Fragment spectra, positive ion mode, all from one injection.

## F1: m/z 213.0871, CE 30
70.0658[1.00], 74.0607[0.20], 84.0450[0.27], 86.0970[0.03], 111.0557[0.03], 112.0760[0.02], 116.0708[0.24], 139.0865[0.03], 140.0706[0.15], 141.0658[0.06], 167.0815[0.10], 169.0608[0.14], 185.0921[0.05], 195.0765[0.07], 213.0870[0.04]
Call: Ion formula C9H13N2O4+; adduct and structure open. Likely class: Carboxylic acids and derivatives. (p = 0.99).
Peaks:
70.0658 = C4H8N+
74.0607 = C3H8NO+
84.0450 = C4H6NO+
116.0708 = C5H10NO2+ (C4H3NO2 lost)
140.0706 = C7H10NO2+ (C2H3NO2 lost)
141.0658 = C6H9N2O2+ (C3H4O2 lost)
167.0815 = C8H11N2O2+ (CH2O2 lost)
169.0608 = C7H9N2O3+ (C2H4O lost)
185.0921 = C8H13N2O3+ (CO lost)
195.0765 = C9H11N2O3+ (H2O lost)
213.0870 = C9H13N2O4+ precursor

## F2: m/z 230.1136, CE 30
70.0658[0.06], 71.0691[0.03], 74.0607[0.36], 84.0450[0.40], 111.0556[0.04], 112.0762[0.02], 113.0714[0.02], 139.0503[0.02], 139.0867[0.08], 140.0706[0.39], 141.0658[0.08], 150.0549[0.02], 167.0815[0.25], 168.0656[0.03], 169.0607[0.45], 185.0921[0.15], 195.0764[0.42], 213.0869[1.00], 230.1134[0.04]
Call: Ion formula C9H16N3O4+; adduct and structure open. (p = 0.99).
Peaks:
70.0658 = C4H8N+
74.0607 = C3H8NO+
84.0450 = C4H6NO+
111.0556 = C5H7N2O+
139.0867 = C7H11N2O+ (C2H5NO3 lost)
140.0706 = C7H10NO2+ (C2H6N2O2 lost)
141.0658 = C6H9N2O2+ (C3H7NO2 lost)
167.0815 = C8H11N2O2+ (CH5NO2 lost)
169.0607 = C7H9N2O3+ (C2H7NO lost)
185.0921 = C8H13N2O3+ (CH3NO lost)
195.0764 = C9H11N2O3+ (H2O + NH3 lost)
213.0869 = C9H13N2O4+ (NH3 lost)
230.1134 = C9H16N3O4+ precursor

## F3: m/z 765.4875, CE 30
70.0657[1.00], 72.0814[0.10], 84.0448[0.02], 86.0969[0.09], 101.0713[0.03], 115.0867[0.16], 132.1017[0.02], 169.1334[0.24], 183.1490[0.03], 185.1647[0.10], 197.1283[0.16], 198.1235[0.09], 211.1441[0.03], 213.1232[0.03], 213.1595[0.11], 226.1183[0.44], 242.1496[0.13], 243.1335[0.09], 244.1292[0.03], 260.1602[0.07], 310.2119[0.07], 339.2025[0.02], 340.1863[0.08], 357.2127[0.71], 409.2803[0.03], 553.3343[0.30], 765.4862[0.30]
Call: Ion C37H65N8O9+, likely [M+H]+ of C37H64N8O9; structure open. (p = 0.94).
Peaks:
70.0657 = C4H8N+
72.0814 = C4H10N+
86.0969 = C5H12N+
115.0867 = C5H11N2O+
169.1334 = C9H17N2O+
185.1647 = C10H21N2O+
197.1283 = C10H17N2O2+
198.1235 = C9H16N3O2+
213.1595 = C11H21N2O2+
226.1183 = C10H16N3O3+
242.1496 = C11H20N3O3+
243.1335 = C11H19N2O4+
260.1602 = C11H22N3O4+
310.2119 = C16H28N3O3+
340.1863 = C16H26N3O5+
553.3343 = C26H45N6O7+
765.4862 = C37H65N8O9+ precursor

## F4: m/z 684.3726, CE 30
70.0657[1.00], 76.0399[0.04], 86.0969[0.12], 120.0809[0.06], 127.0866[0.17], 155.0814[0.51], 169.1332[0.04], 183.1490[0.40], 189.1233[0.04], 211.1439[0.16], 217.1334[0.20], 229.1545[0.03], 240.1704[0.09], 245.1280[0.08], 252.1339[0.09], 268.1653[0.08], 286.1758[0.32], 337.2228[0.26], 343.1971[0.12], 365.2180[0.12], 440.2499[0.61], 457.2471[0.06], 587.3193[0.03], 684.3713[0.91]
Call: Ion C34H50N7O8+, likely [M+H]+ of C34H49N7O8; structure open. Likely class: Polypeptides. (p = 0.97).
Chance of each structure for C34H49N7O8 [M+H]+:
0.09 CC(C)CC(NC(=O)C1CCCN1C(=O)CNC(=O)C1CCCN1C(=O)C(Cc1ccccc1)NC(=O)C1CCCN1)C(=O)NCC(=O)O (in silico)
0.06 CCC(C)C(NC(=O)C1CCCN1C(=O)CNC(=O)C1CCCN1C(=O)C(Cc1ccccc1)NC(=O)C1CCCN1)C(=O)NCC(=O)O (in silico)
0.85 something else
Peaks:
70.0657 = C4H8N+
86.0969 = C5H12N+
120.0809 = C8H10N+
127.0866 = C6H11N2O+
155.0814 = C7H11N2O2+
169.1332 = C9H17N2O+
183.1490 = C10H19N2O+
189.1233 = C8H17N2O3+
211.1439 = C11H19N2O2+
217.1334 = C13H17N2O+
240.1704 = C12H22N3O2+
245.1280 = C14H17N2O2+
252.1339 = C12H18N3O3+
268.1653 = C13H22N3O3+
286.1758 = C13H24N3O4+
343.1971 = C15H27N4O5+
440.2499 = C20H34N5O6+
684.3713 = C34H50N7O8+ precursor

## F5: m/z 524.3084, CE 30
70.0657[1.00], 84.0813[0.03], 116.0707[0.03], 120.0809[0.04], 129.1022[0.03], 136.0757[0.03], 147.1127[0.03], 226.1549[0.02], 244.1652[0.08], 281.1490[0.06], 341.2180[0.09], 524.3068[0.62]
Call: Ion C25H42N5O7+, likely [M+H]+ of C25H41N5O7; structure open. (p = 0.95).
Peaks:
70.0657 = C4H8N+
120.0809 = C8H10N+
244.1652 = C11H22N3O3+
281.1490 = C14H21N2O4+
341.2180 = C16H29N4O4+
524.3068 = C25H42N5O7+ precursor

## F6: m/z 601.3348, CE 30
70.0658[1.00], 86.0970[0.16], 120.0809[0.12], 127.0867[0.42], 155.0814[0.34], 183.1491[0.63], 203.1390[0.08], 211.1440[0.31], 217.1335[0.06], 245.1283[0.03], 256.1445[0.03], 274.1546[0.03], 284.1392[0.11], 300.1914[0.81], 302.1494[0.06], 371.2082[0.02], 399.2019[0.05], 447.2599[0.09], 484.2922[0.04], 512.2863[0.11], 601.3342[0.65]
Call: Ion C30H45N6O7+, likely [M+H]+ of C30H44N6O7; structure open. Likely class: Polypeptides. (p = 0.98).
Chance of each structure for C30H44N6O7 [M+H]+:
0.08 CC(C)CC(NC(=O)C1CCCN1C(=O)C(Cc1ccccc1)NC(=O)C1CCCN1C(=O)CN)C(=O)NC(C)C(=O)O (in silico)
0.04 CCC(C)C(NC(=O)C1CCCN1C(=O)C(Cc1ccccc1)NC(=O)C1CCCN1C(=O)CN)C(=O)NC(C)C(=O)O (in silico)
0.88 something else
Peaks:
70.0658 = C4H8N+
86.0970 = C5H12N+
120.0809 = C8H10N+
127.0867 = C6H11N2O+
155.0814 = C7H11N2O2+
183.1491 = C10H19N2O+
203.1390 = C9H19N2O3+
211.1440 = C11H19N2O2+
217.1335 = C13H17N2O+
284.1392 = C16H18N3O2+
300.1914 = C14H26N3O4+
302.1494 = C16H20N3O3+
399.2019 = C21H27N4O4+
447.2599 = C23H35N4O5+
512.2863 = C27H38N5O5+ (C3H7NO2 lost)
601.3342 = C30H45N6O7+ precursor

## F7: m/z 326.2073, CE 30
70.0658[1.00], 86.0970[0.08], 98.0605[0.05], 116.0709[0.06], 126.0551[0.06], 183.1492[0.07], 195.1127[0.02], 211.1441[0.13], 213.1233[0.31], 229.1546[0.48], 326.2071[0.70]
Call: Ion C16H28N3O4+, likely [M+H]+ of C16H27N3O4; structure open. (p = 0.96).
Chance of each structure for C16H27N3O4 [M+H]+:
0.15 Pro-Ile-Pro, CCC(C)C(NC(=O)C1CCCN1)C(=O)N1CCCC1C(=O)O
0.08 Ile-Pro-Pro, CCC(C)C(N)C(=O)N1CCCC1C(=O)N1CCCC1C(=O)O
0.07 Pro-Leu-Pro, CC(C)CC(NC(=O)C1CCCN1)C(=O)N1CCCC1C(=O)O
0.70 something else
Peaks:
70.0658 = C4H8N+
86.0970 = C5H12N+
98.0605 = C5H8NO+
116.0709 = C5H10NO2+
126.0551 = C6H8NO2+
183.1492 = C10H19N2O+
211.1441 = C11H19N2O2+
213.1233 = C10H17N2O3+
229.1546 = C11H21N2O3+ (C5H7NO lost)
326.2071 = C16H28N3O4+ precursor

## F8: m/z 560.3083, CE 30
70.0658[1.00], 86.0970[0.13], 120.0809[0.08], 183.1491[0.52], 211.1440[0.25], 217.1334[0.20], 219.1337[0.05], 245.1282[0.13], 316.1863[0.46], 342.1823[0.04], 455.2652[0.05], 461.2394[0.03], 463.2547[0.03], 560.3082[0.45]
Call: Ion C28H42N5O7+, likely [M+H]+ of C28H41N5O7; structure open. Likely class: Polypeptides. (p = 0.98).
Chance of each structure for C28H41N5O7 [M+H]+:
0.19 CCC(C)C(NC(=O)C1CCCN1C(=O)C(Cc1ccccc1)NC(=O)C1CCCN1)C(=O)NC(CO)C(=O)O (in silico)
0.81 something else
Peaks:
70.0658 = C4H8N+
86.0970 = C5H12N+
120.0809 = C8H10N+
183.1491 = C10H19N2O+
211.1440 = C11H19N2O2+
217.1334 = C13H17N2O+
219.1337 = C9H19N2O4+
245.1282 = C14H17N2O2+
316.1863 = C14H26N3O5+
455.2652 = C25H35N4O4+
560.3082 = C28H42N5O7+ precursor

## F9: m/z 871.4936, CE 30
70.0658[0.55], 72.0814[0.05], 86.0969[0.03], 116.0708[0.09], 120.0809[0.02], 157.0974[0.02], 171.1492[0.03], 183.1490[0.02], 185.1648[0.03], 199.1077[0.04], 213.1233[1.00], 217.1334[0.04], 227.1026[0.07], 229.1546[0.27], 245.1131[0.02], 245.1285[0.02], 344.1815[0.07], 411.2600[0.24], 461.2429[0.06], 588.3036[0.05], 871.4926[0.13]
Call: Not annotated.

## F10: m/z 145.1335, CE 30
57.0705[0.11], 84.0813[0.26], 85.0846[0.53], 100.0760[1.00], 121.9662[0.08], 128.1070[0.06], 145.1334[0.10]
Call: Ion C7H17N2O+, likely [M+H]+ of C7H16N2O; structure open. (p = 0.96).
Chance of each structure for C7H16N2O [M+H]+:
0.12 5-(dimethylamino)pentanamide, CN(C)CCCCC(N)=O
0.88 something else
Peaks:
57.0705 = C4H9+ (C3H8N2O lost)
84.0813 = C5H10N+ (C2H7NO lost)
100.0760 = C5H10NO+ (C2H7N lost)
128.1070 = C7H14NO+ (NH3 lost)
145.1334 = C7H17N2O+ precursor

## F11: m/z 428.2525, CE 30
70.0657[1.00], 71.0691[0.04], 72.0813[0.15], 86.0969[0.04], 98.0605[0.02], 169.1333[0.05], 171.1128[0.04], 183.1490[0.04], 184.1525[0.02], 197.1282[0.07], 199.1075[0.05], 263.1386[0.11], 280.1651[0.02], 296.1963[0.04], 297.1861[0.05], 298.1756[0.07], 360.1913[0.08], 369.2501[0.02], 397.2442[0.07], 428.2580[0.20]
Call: No annotation.

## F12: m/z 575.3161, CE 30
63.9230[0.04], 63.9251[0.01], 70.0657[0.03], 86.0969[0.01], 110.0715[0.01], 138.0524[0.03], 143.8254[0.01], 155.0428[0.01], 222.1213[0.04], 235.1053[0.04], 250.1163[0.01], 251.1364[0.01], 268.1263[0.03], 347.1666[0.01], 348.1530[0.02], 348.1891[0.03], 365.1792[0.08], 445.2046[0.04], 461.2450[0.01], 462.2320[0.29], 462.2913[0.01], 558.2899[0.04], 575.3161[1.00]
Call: Ion C26H44N6NaO7+, likely [M+Na]+ of C26H44N6O7; structure open. Likely class: Polypeptides. (p = 0.96).
Chance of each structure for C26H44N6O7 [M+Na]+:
0.43 CCC(C)C(NC(=O)C(N)CC(N)=O)C(=O)N1CCCC1C(=O)N1CCCC1C(=O)NC(CC(C)C)C(=O)O
0.03 CCC(C)C(NC(=O)C1CCCN1C(=O)C1CCCN1C(=O)C(NC(=O)C(N)CC(N)=O)C(C)CC)C(=O)O (in silico)
0.54 something else
Peaks:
70.0657 = C4H8N+
86.0969 = C5H12N+
138.0524 = C5H9NNaO2+
222.1213 = C9H17N3NaO2+
235.1053 = C10H16N2NaO3+
348.1530 = C15H23N3NaO5+
348.1891 = C16H27N3NaO4+
462.2320 = C20H33N5NaO6+
558.2899 = C26H41N5NaO7+ (NH3 lost)
575.3161 = C26H44N6NaO7+ precursor

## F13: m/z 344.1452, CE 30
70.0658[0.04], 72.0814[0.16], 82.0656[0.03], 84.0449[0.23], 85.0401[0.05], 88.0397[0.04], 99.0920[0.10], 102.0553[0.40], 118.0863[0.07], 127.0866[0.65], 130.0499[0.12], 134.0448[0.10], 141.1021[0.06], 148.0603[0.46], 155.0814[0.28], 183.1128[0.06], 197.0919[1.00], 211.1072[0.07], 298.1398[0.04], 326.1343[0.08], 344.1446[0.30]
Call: Ion C14H22N3O7+, likely [M+H]+ of C14H21N3O7; structure open. (p = 0.95).
Peaks:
70.0658 = C4H8N+
72.0814 = C4H10N+
84.0449 = C4H6NO+
85.0401 = C3H5N2O+
99.0920 = C5H11N2+
102.0553 = C4H8NO2+
118.0863 = C5H12NO2+
127.0866 = C6H11N2O+
130.0499 = C5H8NO3+
134.0448 = C4H8NO4+
141.1021 = C7H13N2O+
148.0603 = C5H10NO4+
155.0814 = C7H11N2O2+
183.1128 = C9H15N2O2+
197.0919 = C9H13N2O3+
211.1072 = C10H15N2O3+
298.1398 = C13H20N3O5+ (CH2O2 lost)
326.1343 = C14H20N3O6+ (H2O lost)
344.1446 = C14H22N3O7+ precursor

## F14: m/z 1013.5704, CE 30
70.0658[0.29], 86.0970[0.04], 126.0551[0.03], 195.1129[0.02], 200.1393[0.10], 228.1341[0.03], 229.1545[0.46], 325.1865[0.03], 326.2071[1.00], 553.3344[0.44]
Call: Unknown.

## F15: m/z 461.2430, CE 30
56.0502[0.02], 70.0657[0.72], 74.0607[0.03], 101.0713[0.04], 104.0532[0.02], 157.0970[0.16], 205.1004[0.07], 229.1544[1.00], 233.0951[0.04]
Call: Ion formula C20H37N4O6S+; adduct and structure open. (p = 1.00).
Peaks:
70.0657 = C4H8N+
101.0713 = C4H9N2O+
157.0970 = C7H13N2O2+
229.1544 = C11H21N2O3+

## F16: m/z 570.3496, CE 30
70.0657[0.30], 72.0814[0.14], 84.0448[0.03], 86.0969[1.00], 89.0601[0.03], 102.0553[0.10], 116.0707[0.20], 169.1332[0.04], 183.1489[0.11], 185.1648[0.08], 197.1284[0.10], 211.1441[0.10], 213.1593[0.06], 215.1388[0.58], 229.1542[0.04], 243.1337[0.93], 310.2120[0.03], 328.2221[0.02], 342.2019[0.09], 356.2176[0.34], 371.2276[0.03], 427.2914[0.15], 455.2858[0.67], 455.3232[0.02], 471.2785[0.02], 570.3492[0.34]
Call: Ion C27H48N5O8+, likely [M+H]+ of C27H47N5O8; structure open. (p = 0.96).
Peaks:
70.0657 = C4H8N+
72.0814 = C4H10N+
86.0969 = C5H12N+
102.0553 = C4H8NO2+
116.0707 = C5H10NO2+
169.1332 = C9H17N2O+
183.1489 = C10H19N2O+
185.1648 = C10H21N2O+
197.1284 = C10H17N2O2+
211.1441 = C11H19N2O2+
213.1593 = C11H21N2O2+
215.1388 = C10H19N2O3+
243.1337 = C11H19N2O4+
342.2019 = C16H28N3O5+
356.2176 = C17H30N3O5+
427.2914 = C21H39N4O5+
455.2858 = C22H39N4O6+
570.3492 = C27H48N5O8+ precursor

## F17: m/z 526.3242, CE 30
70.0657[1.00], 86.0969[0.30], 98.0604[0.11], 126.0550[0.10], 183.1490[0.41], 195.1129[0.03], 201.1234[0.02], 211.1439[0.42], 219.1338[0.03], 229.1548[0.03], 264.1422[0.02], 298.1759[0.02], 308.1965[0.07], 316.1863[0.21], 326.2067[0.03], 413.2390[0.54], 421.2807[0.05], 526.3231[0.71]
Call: Ion C25H44N5O7+, likely [M+H]+ of C25H43N5O7; structure open. Likely class: Polypeptides. (p = 0.99).
Chance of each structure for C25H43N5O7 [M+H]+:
0.07 CCC(C)C(N)C(=O)N1CCCC1C(=O)N1CCCC1C(=O)NC(C(=O)NC(C(=O)O)C(C)C)C(C)O (in silico)
0.05 CC(C)CC(N)C(=O)N1CCCC1C(=O)N1CCCC1C(=O)NC(C(=O)NC(C(=O)O)C(C)C)C(C)O (in silico)
0.88 something else
Peaks:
70.0657 = C4H8N+
86.0969 = C5H12N+
98.0604 = C5H8NO+
126.0550 = C6H8NO2+
183.1490 = C10H19N2O+
211.1439 = C11H19N2O2+
308.1965 = C16H26N3O3+
316.1863 = C14H26N3O5+
413.2390 = C19H33N4O6+
421.2807 = C22H37N4O4+
526.3231 = C25H44N5O7+ precursor

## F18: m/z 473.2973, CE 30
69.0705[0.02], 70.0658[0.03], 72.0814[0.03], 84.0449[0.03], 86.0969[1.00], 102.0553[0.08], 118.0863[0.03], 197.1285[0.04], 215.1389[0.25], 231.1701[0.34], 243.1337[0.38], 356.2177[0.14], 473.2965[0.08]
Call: Ion C22H41N4O7+, likely [M+H]+ of C22H40N4O7; structure open. (p = 0.98).
Peaks:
86.0969 = C5H12N+
102.0553 = C4H8NO2+
197.1285 = C10H17N2O2+
215.1389 = C10H19N2O3+
231.1701 = C11H23N2O3+
243.1337 = C11H19N2O4+
356.2177 = C17H30N3O5+
473.2965 = C22H41N4O7+ precursor

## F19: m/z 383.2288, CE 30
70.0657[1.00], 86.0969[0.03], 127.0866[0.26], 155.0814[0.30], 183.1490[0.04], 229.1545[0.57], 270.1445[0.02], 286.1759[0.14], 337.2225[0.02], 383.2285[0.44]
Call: Ion C18H31N4O5+, likely [M+H]+ of C18H30N4O5; structure open. Likely class: Polypeptides. (p = 0.97).
Chance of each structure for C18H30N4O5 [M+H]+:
0.10 CC(C)CC(NC(=O)C1CCCN1C(=O)C1CCCN1C(=O)CN)C(=O)O (in silico)
0.06 CCC(C)C(NC(=O)C1CCCN1C(=O)C1CCCN1C(=O)CN)C(=O)O (in silico)
0.84 something else
Peaks:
70.0657 = C4H8N+
127.0866 = C6H11N2O+
155.0814 = C7H11N2O2+
229.1545 = C11H21N2O3+
286.1759 = C13H24N3O4+ (C5H7NO lost)
383.2285 = C18H31N4O5+ precursor

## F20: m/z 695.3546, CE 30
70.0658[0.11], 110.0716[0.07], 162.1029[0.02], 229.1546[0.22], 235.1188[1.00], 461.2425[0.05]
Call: Unknown.

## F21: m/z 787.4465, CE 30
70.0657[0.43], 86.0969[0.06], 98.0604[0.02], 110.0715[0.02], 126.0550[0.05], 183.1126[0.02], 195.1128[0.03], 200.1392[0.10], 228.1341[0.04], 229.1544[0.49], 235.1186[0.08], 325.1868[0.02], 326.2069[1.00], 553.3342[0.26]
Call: No confident match or formula.

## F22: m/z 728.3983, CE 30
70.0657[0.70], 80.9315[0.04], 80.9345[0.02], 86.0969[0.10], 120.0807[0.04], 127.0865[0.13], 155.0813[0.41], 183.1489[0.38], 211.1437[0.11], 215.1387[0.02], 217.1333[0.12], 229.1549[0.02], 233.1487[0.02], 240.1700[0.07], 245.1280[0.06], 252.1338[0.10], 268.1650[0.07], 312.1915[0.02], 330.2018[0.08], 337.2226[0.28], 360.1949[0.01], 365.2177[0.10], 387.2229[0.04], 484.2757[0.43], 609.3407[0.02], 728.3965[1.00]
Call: Ion C36H54N7O9+, likely [M+H]+ of C36H53N7O9; structure open. Likely class: Polypeptides. (p = 0.97).
Peaks:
70.0657 = C4H8N+
86.0969 = C5H12N+
120.0807 = C8H10N+
127.0865 = C6H11N2O+
155.0813 = C7H11N2O2+
183.1489 = C10H19N2O+
211.1437 = C11H19N2O2+
217.1333 = C13H17N2O+
240.1700 = C12H22N3O2+
245.1280 = C14H17N2O2+
252.1338 = C12H18N3O3+
268.1650 = C13H22N3O3+
330.2018 = C15H28N3O5+
337.2226 = C16H33O7+
484.2757 = C22H38N5O7+
728.3965 = C36H54N7O9+ precursor
